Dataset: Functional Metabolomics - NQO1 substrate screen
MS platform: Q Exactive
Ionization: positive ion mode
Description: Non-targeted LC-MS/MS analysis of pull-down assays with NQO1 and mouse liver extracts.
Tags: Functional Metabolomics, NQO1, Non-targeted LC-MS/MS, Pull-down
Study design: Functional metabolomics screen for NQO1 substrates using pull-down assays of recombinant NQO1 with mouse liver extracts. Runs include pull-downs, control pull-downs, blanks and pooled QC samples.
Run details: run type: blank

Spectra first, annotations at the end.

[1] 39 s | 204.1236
81.0702 12 <C6H9+>
84.9600 11
85.0288 7 <C4H5O2+>
109.0650 100 <C7H9O+ loss of C2H9NO3>
111.0442 8 <C6H7O2+ loss of C3H11NO2>
123.0806 24 <C8H11O+ loss of CH7NO3>
138.0552 5
141.0911 12 <C8H13O2+ loss of CH5NO2>
162.9740 5
169.0862 83 <C9H13O3+ loss of H2O + NH3>
180.9841 5
187.0973 5 <C9H15O4+ loss of NH3>
204.1232 5 <precursor>
[2] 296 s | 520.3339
87.0442 10 <C4H7O2+>
89.0599 100 <C4H9O2+ from *CCOCCO>
133.0862 60 <C6H13O3+ from *CCOCCOCCO>
177.1128 11 <C8H17O4+ from *CCOCCOCCOCCO>
[3] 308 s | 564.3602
87.0443 11 <C4H7O2+>
89.0599 100 <C4H9O2+>
133.0861 56 <C6H13O3+>
177.1122 11 <C8H17O4+>
[4] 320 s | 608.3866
87.0443 11 <C4H7O2+>
89.0599 100 <C4H9O2+ from *CCOCCO>
133.0861 56 <C6H13O3+ from *CCOCCOCCO>
177.1125 12 <C8H17O4+ from *CCOCCOCCOCCO>
[5] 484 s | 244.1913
81.0702 8 <C6H9+>
83.0858 6 <C6H11+>
95.0855 6 <C7H11+>
97.1013 5 <C7H13+>
107.0857 5 <C8H11+>
121.1013 6 <C9H13+>
163.1483 15 <C12H19+ loss of CH7NO3>
173.1332 4 <C13H17+ loss of H9NO3>
180.1749 28 <C12H22N+ loss of CH2O2 + H2O>
181.1590 6 <C12H21O+ loss of CH5NO2>
208.1697 16 <C13H22NO+ loss of 2 H2O>
226.1805 100 <C13H24NO2+ loss of H2O>
[6] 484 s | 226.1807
55.0548 10 <C4H7+>
81.0702 26 <C6H9+>
83.0858 23 <C6H11+>
84.9599 22
95.0858 19 <C7H11+>
97.1013 14 <C7H13+>
107.0857 18 <C8H11+>
114.9564 36
115.9642 18
116.9721 10
117.9799 29
121.1015 13 <C9H13+>
143.9591 30
143.9970 29
161.9698 48
162.0074 26
163.1485 35 <C12H19+ loss of CH5NO2>
173.1328 10 <C13H17+ loss of 2 H2O + NH3>
180.1749 73 <C12H22N+ loss of CH2O2>
181.1590 12 <C12H21O+ loss of CH3NO>
208.1697 25 <C13H22NO+ loss of H2O>
226.1805 100 <precursor>
[7] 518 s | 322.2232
53.0393 10 <C4H5+>
55.0549 13 <C4H7+>
57.0340 16 <C3H5O+>
59.0499 9 <C3H7O+>
71.0496 8 <C4H7O+>
73.0653 16 <C4H9O+>
79.0545 7 <C6H7+>
81.0336 10 <C5H5O+>
83.0561 6
85.0651 18 <C5H9O+>
97.0651 39 <C6H9O+>
99.0443 100 <C5H7O2+>
101.0599 7 <C5H9O2+>
113.0602 9 <C6H9O2+>
115.0755 10 <C6H11O2+>
123.0809 7 <C8H11O+>
137.0963 7 <C9H13O+>
151.9779 6
277.7617 7
[8] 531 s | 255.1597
57.0705 7 <C4H9+>
95.0855 6 <C7H11+>
109.1014 14 <C8H13+>
135.0808 4 <C9H11O+>
137.0962 7 <C9H13O+>
139.0756 13 <C8H11O2+>
149.1326 11 <C11H17+>
151.1485 11 <C11H19+>
167.1432 7 <C11H19O+ loss of C3H4O3>
195.1382 100 <C12H19O2+ loss of C2H4O2>
255.1595 12 <precursor>
[9] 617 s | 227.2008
55.0548 11 <C4H7+>
69.0703 72 <C5H9+>
81.0701 26 <C6H9+>
83.0858 35 <C6H11+>
85.0651 19 <C5H9O+>
90.9768 46
93.0698 10 <C7H9+>
95.0857 100 <C7H11+>
97.1012 12 <C7H13+>
99.0807 14 <C6H11O+>
107.0858 38 <C8H11+>
109.1013 89 <C8H13+>
121.1013 72 <C9H13+>
123.1170 50 <C9H15+>
125.0964 8 <C8H13O+>
127.1118 12 <C8H15O+>
135.1169 55
144.9565 10
149.1327 62 <C11H17+ loss of C3H10O2>
151.1483 96 <C11H19+ loss of C3H8O2>
191.1797 92 <C14H23+ loss of 2 H2O>
227.2003 17 <precursor>
[10] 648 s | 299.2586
57.0705 79 <C4H9+>
67.0547 42 <C5H7+>
69.0703 60 <C5H9+>
71.0860 76 <C5H11+>
81.0702 100 <C6H9+>
83.0858 73 <C6H11+>
85.1015 24 <C6H13+>
95.0857 92 <C7H11+>
97.1014 79 <C7H13+>
107.0857 21 <C8H11+>
109.1014 52 <C8H13+>
111.1170 32 <C8H15+>
119.0853 19 <C9H11+>
121.1012 20 <C9H13+>
123.1171 43 <C9H15+>
133.1015 24 <C10H13+>
141.1279 35 <C9H17O+>
155.1435 38 <C10H19O+>
245.2271 43 <C18H29+ loss of 3 H2O>
253.2532 18 <C17H33O+ loss of CH2O2>
263.2370 41 <C18H31O+ loss of 2 H2O>
299.2578 26 <precursor>
[11] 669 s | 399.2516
55.0548 31 <C4H7+>
57.0705 67 <C4H9+ from *CCCC>
59.0497 7 <C3H7O+>
83.0858 30 <C6H11+>
98.9844 13 <H4O4P+>
101.0963 31 <C6H13O+ from *CCOCCCC>
125.0000 5 <C2H6O4P+>
143.0107 15 <C2H8O5P+>
199.0733 100 <C6H16O5P+>
299.1622 47 <C12H28O6P+ from *OP(=O)(OCCOCCCC)OCCOCCCC>
399.2522 7 <precursor>
[12] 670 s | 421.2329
63.0266 2
80.9480 4
90.9767 4
146.9820 41 <C2H5NaO4P+>
197.1855 3
203.0448 5 <C6H13NaO4P+>
221.0551 10 <C6H15NaO5P+>
321.1443 32 <C12H27NaO6P+>
421.2332 100 <precursor>
[13] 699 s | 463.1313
64.9780 6
73.0472 16
90.9770 6
91.0575 19 <C4H11S+>
149.0451 16
158.9646 5
167.0559 22
200.9529 5
223.0639 89
225.0434 62
227.0225 12
281.0511 33 <C16H11NO2S+•>
283.0308 6
285.0091 15
297.0818 9 <C20H10FN2+>
299.0623 100 <C16H9F2N2O2+>
299.0963 6
355.0717 19
[14] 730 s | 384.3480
55.0548 6 <C4H7+>
57.0705 11 <C4H9+>
69.0703 21 <C5H9+>
71.0859 11 <C5H11+>
81.0701 13 <C6H9+>
83.0857 22 <C6H11+>
95.0858 14 <C7H11+>
97.0649 6 <C6H9O+>
97.1013 20 <C7H13+>
107.0858 6 <C8H11+>
109.1014 11 <C8H13+>
111.0806 6 <C7H11O+>
111.1173 10 <C8H15+>
114.0917 9 <C6H12NO+>
121.1015 11 <C9H13+>
123.1170 6 <C9H15+>
128.1070 6 <C7H14NO+>
135.1170 14 <C10H15+>
149.1330 9 <C11H17+>
303.3054 19 <C22H39+ loss of CH7NO3>
321.3156 28 <C22H41O+ loss of CH5NO2>
338.3422 100 <C22H44NO+ loss of CH2O2>
[15] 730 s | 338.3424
55.0549 22 <C4H7+>
57.0705 33 <C4H9+>
67.0549 12 <C5H7+>
69.0703 45 <C5H9+>
71.0862 19 <C5H11+>
81.0704 25 <C6H9+>
83.0858 52 <C6H11+>
93.0703 14 <C7H9+>
95.0856 30 <C7H11+>
97.1011 45 <C7H13+>
109.1017 20 <C8H13+>
111.0807 18 <C7H11O+>
111.1173 20 <C8H15+>
114.0918 16 <C6H12NO+>
121.1017 18 <C9H13+>
135.0028 12
135.1172 35 <C10H15+>
149.1329 22 <C11H17+>
297.2407 48
303.3053 33 <C22H39+ loss of H2O + NH3>
321.3170 38 <C22H41O+ loss of NH3>
338.3424 100 <precursor>
[16] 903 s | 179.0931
69.0452 5 <C3H5N2+>
95.0606 22 <C5H7N2+ loss of C3H4N2O>
96.0558 4 <C4H6N3+ loss of C4H5NO>
120.0558 6 <C6H6N3+ loss of C2H5NO>
137.0824 100 <C6H9N4+ loss of C2H2O>
179.0931 19 <precursor>
[17] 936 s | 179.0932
95.0606 20 <C5H7N2+ loss of C3H4N2O>
120.0558 4 <C6H6N3+ loss of C2H5NO>
137.0824 100 <C6H9N4+ loss of C2H2O>
179.0931 18 <precursor>

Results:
1 (204.1236): The ion is C9H18NO4+. Likely class: Lactones.
2 (520.3339): Putatively undecaethylene glycol (C22H46O12, [M+NH4]+): OCCOCCOCCOCCOCCOCCOCCOCCOCCOCCOCCO. Belongs to Organic oxygen compounds > Organooxygen compounds.
3 (564.3602): Tentative: dodecaethylene glycol (C24H50O13, [M+NH4]+), OCCOCCOCCOCCOCCOCCOCCOCCOCCOCCOCCOCCO, or a close isomer. Class: Organic oxygen compounds > Organooxygen compounds.
4 (608.3866): C26H54O14, seen as [M+NH4]+; assigned to HO-PEG13-OH, OCCOCCOCCOCCOCCOCCOCCOCCOCCOCCOCCOCCOCCO. Likely class: Organooxygen compounds.
Candidates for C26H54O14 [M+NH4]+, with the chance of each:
- HO-PEG13-OH, OCCOCCOCCOCCOCCOCCOCCOCCOCCOCCOCCOCCOCCO 0.97
- other 0.03
5 (244.1913): C13H26NO3+; most likely C13H25NO3 as [M+H]+. No structure assigned. Likely class: Fatty Acyls.
Candidates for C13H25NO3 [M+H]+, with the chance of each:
- 13-amino-13-oxotridecanoic acid, NC(=O)CCCCCCCCCCCC(=O)O (in silico) 0.21
- other 0.79
6 (226.1807): The ion is C13H24NO2+.
Candidates, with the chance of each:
- 13-amino-13-oxotridecanoic acid, NC(=O)CCCCCCCCCCCC(=O)O as [M+H-H2O]+ (in silico) 0.09
- azacyclotetradecane-2,14-dione, O=C1CCCCCCCCCCCC(=O)N1 as [M+H]+ 0.05
- other 0.86
7 (322.2232): C15H32NO6+; most likely C15H28O6 as [M+NH4]+. No structure assigned.
8 (255.1597): The ion is C14H23O4+.
9 (227.2008): C14H27O2+; most likely C14H26O2 as [M+H]+. No structure assigned.
10 (299.2586): C18H35O3+; most likely C18H34O3 as [M+H]+. No structure assigned. Likely class: Fatty Acyls.
Candidates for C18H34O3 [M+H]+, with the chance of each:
- 9-Oxooctadecanoic acid, CCCCCCCCCC(=O)CCCCCCCC(=O)O 0.46
- 10-Oxooctadecanoic acid, CCCCCCCCC(=O)CCCCCCCCC(=O)O 0.05
- FA 18:1+1O, CCCCCCCCC1OC1CCCCCCCC(=O)O 0.04
- other 0.45
11 (399.2516): C18H39O7P, seen as [M+H]+; assigned to Tri(butoxyethyl)phosphate, CCCCOCCOP(=O)(OCCOCCCC)OCCOCCCC. Likely class: Organic phosphoric acids and derivatives.
Candidates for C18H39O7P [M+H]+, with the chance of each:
- Tri(butoxyethyl)phosphate, CCCCOCCOP(=O)(OCCOCCCC)OCCOCCCC 0.97
- other 0.03
12 (421.2329): C18H39NaO7P+; most likely C18H39O7P as [M+Na]+. No structure assigned. Likely class: Organic phosphoric acids and derivatives.
Candidates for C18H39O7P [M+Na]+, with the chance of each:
- Tri(butoxyethyl)phosphate, CCCCOCCOP(=O)(OCCOCCCC)OCCOCCCC 0.17
- other 0.83
13 (463.1313): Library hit: CC1CN(c2ccc(OC(F)(F)F)cc2)CC(C)N1S(=O)(=O)c1cccc2c1CC(C(=O)O)C2; C23H25F3N2O5S; [M+H-2H2O]+.
14 (384.3480): C23H46NO3+; most likely C23H45NO3 as [M+H]+. No structure assigned.
15 (338.3424): Lipid FA 22:1 amide (C22H43NO, [M+H]+), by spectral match. Belongs to fatty acid amide. Possibly an in-source product of 14.
16 (179.0931): The ion is C8H11N4O+.
17 (179.0932): The ion is C8H11N4O+.
